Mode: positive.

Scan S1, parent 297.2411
279.2308:1000 [C18H31O2+ (H2O lost)]
169.1238:406 [C10H17O2+]
297.2403:216 [C18H33O3+ (precursor)]
280.2355:200
109.1014:117 [C8H13+]
95.0874:82
123.1175:65 [C9H15+]
153.1325:51
261.2225:50 [C18H29O+ (2 H2O lost)]
170.1252:41
137.1326:39
209.1553:33
155.1479:33
223.1690:32
Ion formula C18H33O3+; adduct and structure open. tR 6.3 min.

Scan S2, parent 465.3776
465.3787:1000 [C25H53O7+ (precursor)]
283.1745:651 [C12H27O7+]
133.0875:452
177.1125:314
315.2909:151 [C19H39O3+]
271.2684:132
195.1233:131 [C8H19O5+]
221.1304:95
89.0610:86
85.1022:82 [C6H13+]
227.2307:77
284.1826:70
134.0827:59
183.2102:51 [C13H27+]
C25H53O7+; most likely C25H52O7 as [M+H]+. No structure assigned. tR 6.6 min.
Possible structures for C25H52O7 [M+H]+ (probability): CCCCCCCCCCCCCOCCOCCOCCOCCOCCOCCO (34%); CC(C)CCCCCCCCCCOCCOCCOCCOCCOCCOCCO (13%); other (53%)

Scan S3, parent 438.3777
421.3497:1000 [C23H49O6+ (NH3 lost)]
239.1480:354 [C10H23O6+]
438.3801:275 [C23H52NO6+ (precursor)]
422.3535:222
133.0876:98
177.1151:68
421.2878:54
240.1511:43
421.1385:37
117.0928:36
322.2511:36
99.1246:35
377.3050:35
229.1399:31
C23H52NO6+; most likely C23H48O6 as [M+NH4]+. No structure assigned. tR 6.8 min.
Possible structures for C23H48O6 [M+NH4]+ (probability): 2-[2-[2-[2-(2-tridecoxyethoxy)ethoxy]ethoxy]ethoxy]ethanol, CCCCCCCCCCCCCOCCOCCOCCOCCOCCO (37%); CCCCCCCCCCC(C)COCCOCCOCCOCCOCCO (in silico) (3%); other (60%)

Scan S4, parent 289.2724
107.0719:1000 [C4H11O3+]
85.0990:297
183.2097:224 [C13H27+]
89.0602:187
113.1321:165 [C8H17+]
289.2743:125 [C17H37O3+ (precursor)]
191.1748:104
127.1432:94
125.1009:54
234.1402:51
108.0563:42
147.0809:39
C17H37O3+; most likely C17H36O3 as [M+H]+. No structure assigned. tR 6.8 min.

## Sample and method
Species: Homo sapiens
MS platform: maXis
Preparation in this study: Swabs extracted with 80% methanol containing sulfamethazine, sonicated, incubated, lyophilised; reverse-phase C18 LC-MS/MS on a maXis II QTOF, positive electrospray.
Clinical group: deceased
Method: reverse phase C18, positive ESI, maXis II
Extract: 80% methanol
Material: skin swab
Treatment: decomposition of donor body outdoors
Title: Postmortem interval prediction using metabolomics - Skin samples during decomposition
